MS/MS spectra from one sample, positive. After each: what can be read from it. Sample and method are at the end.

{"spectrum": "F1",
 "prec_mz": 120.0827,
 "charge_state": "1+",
 "ions": [[91.0537,4,"C7H7+ (CH3N lost)"],[93.0697,6,"C7H9+ (HCN lost)"],[102.0485,6],[103.0542,55,"C8H7+ (NH3 lost)"],[104.0563,6],[105.0568,4],[118.0661,6],[120.0809,100,"precursor"]]}
Call: The ion is C8H10N+. Retention time: 0.5 min.

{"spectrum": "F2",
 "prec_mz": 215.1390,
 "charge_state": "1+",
 "ions": [[100.0774,5],[116.0709,100,"C5H10NO2+ (C5H9NO lost)"],[117.0758,12],[154.1218,6,"C9H16NO+ (CH3NO2 lost)"],[196.0921,5],[215.1386,46,"precursor"]]}
Call: C10H19N2O3+; most likely C10H18N2O3 as [M+H]+. No structure assigned. Retention time: 0.5 min.
Structure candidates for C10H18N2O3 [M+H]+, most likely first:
- 11% Valylproline, CC(C)C(N)C(=O)N1CCCC1C(=O)O
- 89% not listed

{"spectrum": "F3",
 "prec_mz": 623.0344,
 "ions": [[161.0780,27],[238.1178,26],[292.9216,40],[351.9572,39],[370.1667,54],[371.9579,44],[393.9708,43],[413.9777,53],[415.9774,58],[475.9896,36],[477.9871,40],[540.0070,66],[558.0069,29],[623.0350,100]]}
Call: No confident match or formula. Retention time: 0.7 min.

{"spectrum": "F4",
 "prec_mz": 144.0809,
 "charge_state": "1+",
 "ions": [[91.0541,2,"C7H7+ (C3H3N lost)"],[103.0544,4,"C8H7+ (C2H3N lost)"],[104.0598,2],[115.0536,36,"C9H7+ (CH3N lost)"],[117.0575,17,"C8H7N+•"],[118.0658,3,"C8H8N+ (C2H2 lost)"],[127.0539,5,"C10H7+ (NH3 lost)"],[128.0491,8,"C9H6N+ (CH4 lost)"],[129.0546,2],[130.0608,2],[142.0641,5],[144.0806,100,"precursor"]]}
Call: The ion is C10H10N+. Retention time: 1.6 min.

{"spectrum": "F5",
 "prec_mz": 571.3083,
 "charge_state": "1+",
 "ions": [[155.0799,4],[197.1276,6,"C10H17N2O2+"],[213.0872,13],[213.1241,5,"C10H17N2O3+"],[215.1385,27,"C10H19N2O3+"],[216.1430,6],[229.1135,4,"C5H17N4O6+"],[230.1136,100,"C9H16N3O4+"],[231.1176,14],[243.1319,10,"C9H17N5O3+•"],[292.1332,4,"C19H18NO2+"],[329.1847,11,"C19H25N2O3+"],[342.2036,5],[571.3096,26,"precursor"]]}
Call: C25H43N6O9+; most likely C25H42N6O9 as [M+H]+. No structure assigned. Retention time: 3.0 min.
Structure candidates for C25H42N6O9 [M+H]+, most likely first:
- 49% CCC(C)C(NC(=O)C(N)CCC(=O)O)C(=O)NC(C(=O)N1CCCC1C(=O)NC(CC(N)=O)C(=O)O)C(C)C
- 51% not listed

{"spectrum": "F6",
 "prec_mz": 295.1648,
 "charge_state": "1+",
 "ions": [[91.0535,9,"C7H7+"],[109.0999,6],[110.0725,7],[111.0792,7],[116.0711,7],[119.0490,11,"C8H7O+ (C7H16N2O3 lost)"],[121.0633,8],[136.0759,100,"C8H10NO+ (C7H13NO3 lost)"],[137.0794,10],[150.0775,15],[191.1799,8],[247.2407,6],[249.1590,11,"C14H21N2O2+ (CH2O2 lost)"],[295.1656,19,"precursor"]]}
Call: Tentative: H-Tyr-Leu-OH (C15H22N2O4, [M+H]+), CC(C)CC(NC(=O)C(N)Cc1ccc(O)cc1)C(=O)O, or a close isomer. The spectrum does not separate it from H-Tyr-Ile-OH (CCC(C)C(NC(=O)C(N)Cc1ccc(O)cc1)C(=O)O). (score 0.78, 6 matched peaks). Retention time: 3.0 min.

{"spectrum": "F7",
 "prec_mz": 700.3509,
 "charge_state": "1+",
 "ions": [[186.0752,7,"C8H12NO4+"],[213.0869,13],[213.1215,7],[230.1129,100,"C9H16N3O4+"],[231.0993,10,"C10H11N6O+"],[241.0809,10,"C10H13N2O5+"],[259.0933,66],[326.1712,7],[329.1823,7,"C14H25N4O5+"],[372.1773,12],[471.2436,20],[472.2423,8],[698.3203,6],[700.3517,76,"precursor"]]}
Call: C30H50N7O12+; most likely C30H49N7O12 as [M+H]+. No structure assigned. Retention time: 3.1 min.
Structure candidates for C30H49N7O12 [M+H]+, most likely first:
- 49% CCC(C)C(NC(=O)C(CCC(=O)O)NC(=O)C(N)CCC(=O)O)C(=O)NC(C(=O)N1CCCC1C(=O)NC(CC(N)=O)C(=O)O)C(C)C
- 51% not listed

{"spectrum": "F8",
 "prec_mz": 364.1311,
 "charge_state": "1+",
 "ions": [[138.0581,2],[205.0403,9,"C10H6FN2O2+ (C7H13NO3 lost)"],[217.0414,5,"C11H6FN2O2+ (C6H13NO3 lost)"],[218.0495,7,"C11H7FN2O2+•"],[231.0562,3],[245.0719,2],[271.0864,2,"C15H12FN2O2+ (C2H7NO3 lost)"],[288.1143,3,"C15H15FN3O2+ (C2H4O3 lost)"],[306.1230,4,"C15H17FN3O3+ (C2H2O2 lost)"],[326.1143,2],[344.1232,2,"C17H18N3O5+ (HF lost)"],[346.1191,24,"C17H17FN3O4+ (H2O lost)"],[347.1229,5],[364.1313,100,"precursor"]]}
Call: C17H19FN3O5+; most likely C17H18FN3O5 as [M+H]+. No structure assigned. Retention time: 3.4 min.

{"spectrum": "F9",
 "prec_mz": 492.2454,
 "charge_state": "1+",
 "ions": [[132.0802,5,"C9H10N+"],[146.0590,8,"C9H8NO+"],[159.0926,9],[159.1126,54,"C7H15N2O2+"],[160.1152,6],[187.1069,19,"C8H15N2O3+"],[188.0701,65,"C11H10NO2+"],[189.0736,10],[205.0961,23,"C11H13N2O2+"],[288.1541,40,"C12H22N3O5+"],[306.1447,100,"C15H20N3O4+ (C8H14N2O3 lost)"],[307.1473,20],[474.2346,11,"C23H32N5O6+ (H2O lost)"],[492.2451,19,"precursor"]]}
Call: C23H34N5O7+; most likely C23H33N5O7 as [M+H]+. No structure assigned. Retention time: 3.6 min.
Structure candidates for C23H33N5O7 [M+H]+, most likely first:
- 18% CC(C)C(NC(=O)C(N)CO)C(=O)NC(C(=O)NC(Cc1c[nH]c2ccccc12)C(=O)O)C(C)O (in silico)
- 82% not listed

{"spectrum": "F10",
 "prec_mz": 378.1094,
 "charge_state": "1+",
 "ions": [[142.1221,4],[162.0912,4,"C10H12NO+"],[187.1441,7],[189.0801,5],[215.1376,4],[217.0410,43,"C11H6FN2O2+ (C6H11NO4 lost)"],[218.0423,8],[235.0509,7],[257.0726,21,"C14H10FN2O2+ (C3H7NO4 lost)"],[258.0717,3,"C9H12N3O6+ (C8H5F lost)"],[275.0827,8,"C14H12FN2O3+ (C3H5NO3 lost)"],[321.0897,4],[360.0999,22,"C17H15FN3O5+ (H2O lost)"],[378.1092,100,"precursor"]]}
Call: C17H17FN3O6+; most likely C17H16FN3O6 as [M+H]+. No structure assigned. Retention time: 3.7 min.
Structure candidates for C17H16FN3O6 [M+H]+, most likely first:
- 11% O=C(O)CNC(=O)CNc1cc2c(cc1F)c(=O)c(C(=O)O)cn2C1CC1 (in silico)
- 89% not listed

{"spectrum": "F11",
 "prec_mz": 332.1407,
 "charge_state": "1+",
 "ions": [[191.0602,7,"C10H8FN2O+ (C7H11NO2 lost)"],[203.0615,13,"C11H8FN2O+ (C6H11NO2 lost)"],[204.0677,6],[205.0751,11,"C14H9N2+ (C3H10FNO3 lost)"],[229.0743,6,"C16H9N2+ (CH10FNO3 lost)"],[231.0564,27,"C12H8FN2O2+ (C5H11NO lost)"],[231.0913,12],[245.1071,35],[246.1120,6],[288.1505,38,"C16H19FN3O+ (CO2 lost)"],[314.1297,7,"C17H17FN3O2+ (H2O lost)"],[315.1359,7,"C17H18FN3O2+•"],[330.2276,8],[332.1401,100,"precursor"]]}
Call: The ion is C17H19FN3O3+. Retention time: 3.7 min.

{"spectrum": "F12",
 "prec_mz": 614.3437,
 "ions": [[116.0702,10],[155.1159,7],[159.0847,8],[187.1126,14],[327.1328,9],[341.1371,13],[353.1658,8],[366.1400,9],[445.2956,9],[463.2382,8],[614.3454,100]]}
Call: Unknown. Retention time: 3.7 min.

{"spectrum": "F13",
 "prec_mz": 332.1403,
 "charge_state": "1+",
 "ions": [[205.0769,8],[217.0404,73,"C11H6FN2O2+ (C6H13NO lost)"],[218.0443,8],[230.0490,29,"C12H7FN2O2+•"],[231.0557,29,"C12H8FN2O2+ (C5H11NO lost)"],[231.0909,9,"C16H11N2+ (CH8FNO3 lost)"],[245.0717,18,"C13H10FN2O2+ (C4H9NO lost)"],[245.1092,24,"C14H14FN2O+ (C3H5NO2 lost)"],[246.1142,11],[288.1481,22],[314.1295,13,"C17H17FN3O2+ (H2O lost)"],[316.1076,91,"C16H15FN3O3+ (CH4 lost)"],[317.1121,12],[332.1407,100,"precursor"]]}
Call: C17H19FN3O3+; most likely C17H18FN3O3 as [M+H]+. No structure assigned. Class: Quinolines and derivatives. Retention time: 3.9 min.

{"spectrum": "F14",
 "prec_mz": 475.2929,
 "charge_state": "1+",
 "ions": [[120.0807,12,"C8H10N+"],[121.0836,1],[219.1491,6,"C13H19N2O+"],[229.1556,100,"C11H21N2O3+"],[230.1576,14],[231.1578,1],[247.1443,4,"C14H19N2O2+"],[344.1940,1],[376.2238,4],[472.2570,5],[472.7589,5],[473.2596,1],[475.2912,5,"precursor"]]}
Call: C25H39N4O5+; most likely C25H38N4O5 as [M+H]+. No structure assigned. Retention time: 4.0 min.
Structure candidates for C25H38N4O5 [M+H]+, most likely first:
- 12% CCC(C)C(NC(=O)C1CCCN1C(=O)C(Cc1ccccc1)NC(=O)C(N)C(C)C)C(=O)O (in silico)
- 5% CC(C)CC(NC(=O)C1CCCN1C(=O)C(Cc1ccccc1)NC(=O)C(N)C(C)C)C(=O)O (in silico)
- 83% not listed

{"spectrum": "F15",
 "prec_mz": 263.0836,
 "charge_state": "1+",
 "ions": [[149.0537,2],[150.0699,2],[169.0764,3],[176.0375,2],[177.0820,5,"C10H10FN2+ (C3H2O3 lost)"],[189.0841,3],[204.0329,45,"C10H5FN2O2+•"],[205.0371,6],[216.0706,2],[217.0770,8,"C12H10FN2O+ (CH2O2 lost)"],[222.0434,4],[245.0726,57,"C13H10FN2O2+ (H2O lost)"],[246.0768,5],[263.0833,100,"precursor"]]}
Call: C13H12FN2O3+; most likely C13H11FN2O3 as [M+H]+. No structure assigned. Retention time: 4.0 min.
Structure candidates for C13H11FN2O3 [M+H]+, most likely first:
- 38% Nc1cc2c(cc1F)c(=O)c(C(=O)O)cn2C1CC1
- 62% not listed

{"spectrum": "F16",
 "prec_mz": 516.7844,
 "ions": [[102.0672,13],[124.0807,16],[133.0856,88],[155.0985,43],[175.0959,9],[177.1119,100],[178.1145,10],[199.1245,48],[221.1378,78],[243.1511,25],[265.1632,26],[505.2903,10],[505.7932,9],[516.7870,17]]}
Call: No annotation. Retention time: 4.1 min.

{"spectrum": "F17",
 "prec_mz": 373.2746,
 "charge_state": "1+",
 "ions": [[119.0851,13,"C9H11+"],[133.1010,12,"C10H13+"],[145.1005,11,"C11H13+"],[147.1162,15,"C11H15+"],[159.1165,17,"C12H15+"],[230.0479,13],[231.0559,20],[243.0569,38],[337.2515,25,"C24H33O+ (2 H2O lost)"],[355.2633,100,"C24H35O2+ (H2O lost)"],[356.1401,75],[356.2669,21],[357.1433,13],[373.2739,61,"precursor"]]}
Call: The ion is C24H37O3+. Retention time: 4.4 min.

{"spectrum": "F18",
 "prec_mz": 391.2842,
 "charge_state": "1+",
 "ions": [[107.0857,7,"C8H11+"],[145.1014,11,"C11H13+"],[147.1164,17,"C11H15+"],[159.1165,7,"C12H15+"],[161.1323,7,"C12H17+"],[173.1321,9,"C13H17+"],[207.1368,6,"C13H19O2+ (C11H20O2 lost)"],[213.1627,7,"C16H21+ (C8H18O4 lost)"],[337.2524,26,"C24H33O+ (3 H2O lost)"],[338.2552,7],[355.2630,100,"C24H35O2+ (2 H2O lost)"],[356.2652,21],[373.2728,53,"C24H37O3+ (H2O lost)"],[374.2763,9]]}
Call: The ion is C24H39O4+. Retention time: 4.4 min.

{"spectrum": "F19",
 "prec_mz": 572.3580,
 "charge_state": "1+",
 "ions": [[136.0749,24,"C8H10NO+"],[165.0546,28,"C9H9O3+"],[182.0813,31,"C9H12NO3+"],[209.1308,14],[211.1462,12],[213.1629,12,"C16H21+"],[264.1245,11],[319.2403,12,"C24H31+"],[337.2516,23,"C24H33O+"],[518.3260,100,"C33H44NO4+ (3 H2O lost)"],[519.3281,32],[536.3360,38,"C33H46NO5+ (2 H2O lost)"],[537.3439,25],[572.3555,17,"precursor"]]}
Call: C33H49NO7, [M+H]+: Tyr-CA or an isomer (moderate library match). CC(CCC(=O)NC(Cc1ccc(O)cc1)C(=O)O)C1CCC2C3C(O)CC4CC(O)CCC4(C)C3CC(O)C12C. Retention time: 4.6 min.

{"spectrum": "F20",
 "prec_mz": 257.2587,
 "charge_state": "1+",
 "ions": [[95.0834,1],[103.1210,1],[119.0859,1,"C9H11+ (C6H22N2O lost)"],[155.0961,1],[155.1427,3,"C10H19O+ (C5H14N2 lost)"],[162.1123,3],[165.0884,1],[169.1161,1],[172.1688,1,"C10H22NO+ (C5H11N lost)"],[240.2326,18,"C15H30NO+ (NH3 lost)"],[241.2350,4],[257.2596,100,"precursor"]]}
Call: C15H33N2O+; most likely C15H32N2O as [M+H]+. No structure assigned. Retention time: 4.7 min.

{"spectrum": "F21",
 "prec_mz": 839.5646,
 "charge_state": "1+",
 "ions": [[355.2625,11,"C24H35O2+"],[356.2678,7],[373.2753,5,"C24H37O3+"],[374.2755,4],[427.2657,5,"C21H40NaO7+"],[429.2606,13],[430.2643,4],[431.2768,100],[432.2809,26],[433.2790,5],[449.2872,15],[450.2899,5],[632.4099,5],[839.5649,10,"precursor"]]}
Call: The ion is C48H80NaO10+. Retention time: 4.7 min.

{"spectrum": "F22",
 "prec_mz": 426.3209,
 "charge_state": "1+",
 "ions": [[145.1016,10,"C11H13+"],[157.1016,6,"C12H13+"],[159.1175,6,"C12H15+"],[185.1321,6,"C14H17+"],[199.1462,8],[213.1644,8,"C16H21+"],[245.1515,7],[337.2515,5,"C24H33O+ (H11NO4 lost)"],[355.2630,100,"C24H35O2+ (H9NO3 lost)"],[356.2651,31],[357.2705,5],[373.2741,38,"C24H37O3+ (2 H2O + NH3 lost)"],[374.2771,11],[391.2809,7]]}
Call: cholic acid, CC(CCC(=O)O)C1CCC2C3C(O)CC4CC(O)CCC4(C)C3CC(O)C12C or a close isomer (C24H40O5, [M+NH4]+). Retention time: 4.7 min.
Structure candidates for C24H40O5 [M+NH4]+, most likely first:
- 44% cholic acid, CC(CCC(=O)O)C1CCC2C3C(O)CC4CC(O)CCC4(C)C3CC(O)C12C
- 10% Muricholic acid, CC(CCC(=O)O)C1CCC2C3C(O)C(O)C4CC(O)CCC4(C)C3CCC12C
- 7% CC(CCC(=O)O)C1C(O)CC2C3C(O)CC4CCCCC4(C)C3CC(O)C21C
- 5% CC(CCC(=O)O)C1CC(O)C2C3CCC4CC(O)CCC4(C)C3C(O)CC12C
- 4% 1,3,12-Trihydroxycholan-24-oic acid, CC(CCC(=O)O)C1CCC2C3CCC4CC(O)CC(O)C4(C)C3CC(O)C12C
- 30% not listed

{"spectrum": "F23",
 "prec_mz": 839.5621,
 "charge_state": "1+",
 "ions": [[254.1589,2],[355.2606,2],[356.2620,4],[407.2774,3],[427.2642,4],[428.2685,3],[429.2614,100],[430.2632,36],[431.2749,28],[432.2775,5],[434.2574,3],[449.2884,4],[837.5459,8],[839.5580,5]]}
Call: The ion is C48H80NaO10+. Class: Steroids and steroid derivatives. Retention time: 4.7 min.
Structure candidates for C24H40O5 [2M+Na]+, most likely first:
- 30% cholic acid, CC(CCC(=O)O)C1CCC2C3C(O)CC4CC(O)CCC4(C)C3CC(O)C12C
- 11% avicholic acid, CC(CCC(=O)O)C1C(O)CC2C3C(O)CC4CC(O)CCC4(C)C3CCC21C
- 8% 1beta,3alpha,7alpha-Trihydroxy-5beta-cholan-24-oic Acid, CC(CCC(=O)O)C1CCC2C3C(O)CC4CC(O)CC(O)C4(C)C3CCC12C
- 8% CC(CCC(=O)O)C1CCC2C3C(O)CC4CC(O)CCC4(C)C3C(O)CC12C
- 8% 6a,12a-Dihydroxylithocholic acid, CC(CCC(=O)O)C1CCC2C3CC(O)C4CC(O)CCC4(C)C3CC(O)C12C
- 35% not listed

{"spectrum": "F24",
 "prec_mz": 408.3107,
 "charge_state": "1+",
 "ions": [[161.1333,7],[185.1327,7,"C14H17+"],[199.1477,9,"C15H19+"],[209.1313,15,"C16H17+ (C8H25NO4 lost)"],[211.1475,9,"C16H19+ (C8H23NO4 lost)"],[213.1646,11,"C16H21+ (C8H21NO4 lost)"],[227.1422,11],[319.2420,12,"C24H31+ (H11NO4 lost)"],[337.2527,37,"C24H33O+ (H9NO3 lost)"],[338.2552,8],[354.2788,100,"C24H36NO+ (3 H2O lost)"],[355.2815,27],[372.2887,26,"C24H38NO2+ (2 H2O lost)"],[373.2934,9]]}
Call: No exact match. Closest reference: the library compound, CC(CCC(=O)OCCN)C1CCC2C3C(O)CC4CC(O)CCC4(C)C3CC(O)C12C ([M+H]+ 452.3370), shifted by -44.0262 (-C2H4O). (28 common, 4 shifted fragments) Ion C24H42NO4+, neutral C24H41NO4. The scaffold is a hypothesis. Retention time: 4.8 min.

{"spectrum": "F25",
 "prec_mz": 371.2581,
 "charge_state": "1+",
 "ions": [[143.0843,10,"C11H11+"],[159.1158,17,"C12H15+"],[169.1012,10,"C13H13+"],[197.1313,20,"C15H17+ (C9H18O3 lost)"],[199.1490,14,"C15H19+ (C9H16O3 lost)"],[211.1467,15,"C16H19+ (C8H16O3 lost)"],[227.1421,10,"C16H19O+ (C8H16O2 lost)"],[335.2368,47,"C24H31O+ (2 H2O lost)"],[336.2399,11],[353.2478,100,"C24H33O2+ (H2O lost)"],[354.2502,21],[355.2630,49],[356.2673,13],[371.2569,95,"precursor"]]}
Call: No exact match. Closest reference: 3alpha,6beta,7beta,12alpha-Tetrahydroxy-5beta-cholan-24-oic Acid, CC(CCC(=O)O)C1CCC2C3C(O)C(O)C4CC(O)CCC4(C)C3CC(O)C12C ([M+H-2H2O]+ 389.2686), shifted by -18.0106 (-H2O). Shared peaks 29, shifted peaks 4. Ion formula C24H35O3+. The formula is firmer than the structure. Retention time: 4.9 min.

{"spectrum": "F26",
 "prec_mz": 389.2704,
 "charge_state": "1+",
 "ions": [[143.0852,10,"C11H11+"],[145.1015,7,"C11H13+"],[157.1005,9,"C12H13+"],[209.1320,8,"C16H17+ (C8H20O4 lost)"],[245.1532,18,"C16H21O2+ (C8H16O2 lost)"],[271.1691,18,"C18H23O2+ (C6H14O2 lost)"],[317.2263,9,"C24H29+ (H8O4 lost)"],[335.2371,43,"C24H31O+ (3 H2O lost)"],[336.2403,8],[353.2489,100,"C24H33O2+ (2 H2O lost)"],[354.2516,23],[371.2583,44,"C24H35O3+ (H2O lost)"],[372.2605,11],[389.2697,46,"precursor"]]}
Call: The ion is C24H37O4+. Retention time: 4.9 min.

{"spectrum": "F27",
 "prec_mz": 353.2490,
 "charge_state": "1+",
 "ions": [[143.0851,20,"C11H11+"],[145.1008,18,"C11H13+"],[157.1011,18,"C12H13+ (C12H20O2 lost)"],[169.1004,16,"C13H13+ (C11H20O2 lost)"],[183.1164,16,"C14H15+ (C10H18O2 lost)"],[209.1313,17,"C16H17+ (C8H16O2 lost)"],[235.1485,18,"C18H19+ (C6H14O2 lost)"],[245.1534,39,"C16H21O2+ (C8H12 lost)"],[253.1584,15,"C18H21O+ (C6H12O lost)"],[271.1691,54,"C18H23O2+ (C6H10 lost)"],[297.1841,16,"C20H25O2+ (C4H8 lost)"],[317.2274,19,"C24H29+ (2 H2O lost)"],[335.2376,45,"C24H31O+ (H2O lost)"],[353.2478,100,"precursor"]]}
Call: The ion is C24H33O2+. May be an in-source fragment. Retention time: 4.9 min.

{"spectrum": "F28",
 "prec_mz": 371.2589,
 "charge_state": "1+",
 "ions": [[143.0848,9,"C11H11+"],[145.1006,9,"C11H13+"],[157.0999,11],[159.1144,15],[169.0996,14],[183.1158,9,"C14H15+ (C10H20O3 lost)"],[197.1326,15,"C15H17+ (C9H18O3 lost)"],[211.1479,13,"C16H19+ (C8H16O3 lost)"],[317.2252,11,"C24H29+ (3 H2O lost)"],[335.2374,52,"C24H31O+ (2 H2O lost)"],[353.2477,86,"C24H33O2+ (H2O lost)"],[354.2507,16],[355.2614,10],[371.2575,100,"precursor"]]}
Call: The ion is C24H35O3+. Retention time: 4.9 min.

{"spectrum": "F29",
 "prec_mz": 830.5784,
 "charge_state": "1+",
 "ions": [[307.2424,9,"C23H31+"],[335.2376,13,"C24H31O+"],[353.2486,100,"C24H33O2+"],[354.2514,21],[371.2589,42,"C24H35O3+"],[372.2616,12],[389.2693,53,"C24H37O4+"],[390.2720,12],[407.2803,82,"C24H39O5+"],[408.2825,21],[424.3068,56,"C24H42NO5+"],[425.3089,14],[429.2617,25,"C26H37O5+"],[813.5507,7,"C48H77O10+ (NH3 lost)"]]}
Call: The ion is C48H80NO10+. Another ion of the same compound would help confirm this. Retention time: 4.9 min.

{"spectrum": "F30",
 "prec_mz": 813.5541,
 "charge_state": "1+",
 "ions": [[243.1375,11,"C16H19O2+"],[307.2419,11,"C23H31+"],[325.2530,3],[335.2368,12,"C24H31O+"],[353.2481,69,"C24H33O2+"],[354.2516,19],[371.2578,21,"C24H35O3+"],[372.2626,7],[389.2689,29,"C24H37O4+"],[390.2718,8],[407.2808,100,"C24H39O5+"],[408.2831,25],[409.2859,4],[813.5492,4,"precursor"]]}
Call: The ion is C48H77O10+. Retention time: 5.0 min.

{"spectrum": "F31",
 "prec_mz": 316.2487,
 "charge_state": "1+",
 "ions": [[144.1008,2,"C7H14NO2+ (C10H20O2 lost)"],[155.1429,2,"C10H19O+ (C7H15NO3 lost)"],[257.1752,14,"C14H25O4+ (C3H9N lost)"],[258.1786,2],[316.2498,100,"precursor"]]}
Call: The ion is C17H34NO4+. Retention time: 5.0 min.

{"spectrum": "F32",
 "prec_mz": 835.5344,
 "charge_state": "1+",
 "ions": [[353.2451,8],[354.2516,4],[355.2538,4],[371.2570,4],[389.2675,4],[407.2782,7],[408.2816,5],[425.3072,3],[427.2493,5,"C26H35O5+"],[429.2620,100],[430.2628,26],[431.2681,3],[447.2705,3],[835.5327,18,"precursor"]]}
Call: The ion is C48H76NaO10+. Retention time: 5.0 min.

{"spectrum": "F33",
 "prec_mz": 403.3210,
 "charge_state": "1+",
 "ions": [[145.1004,13,"C11H13+"],[159.1152,13],[161.1315,12,"C12H17+"],[171.1167,10,"C13H15+"],[173.1328,8,"C13H17+"],[187.1476,10,"C14H19+"],[213.1628,12,"C16H21+ (C10H22O3 lost)"],[229.1936,9,"C17H25+ (C9H18O3 lost)"],[253.1941,9],[349.2870,13,"C26H37+ (3 H2O lost)"],[367.2982,12,"C26H39O+ (2 H2O lost)"],[385.3091,100,"C26H41O2+ (H2O lost)"],[386.3144,22],[403.3185,30,"precursor"]]}
Call: The ion is C26H43O3+. Retention time: 5.1 min.

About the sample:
Source: Homo sapiens
Instrument: maXis
Study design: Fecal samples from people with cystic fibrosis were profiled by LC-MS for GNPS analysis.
Clinical group: cystic fibrosis
Material: feces
Title: CF Fecal study
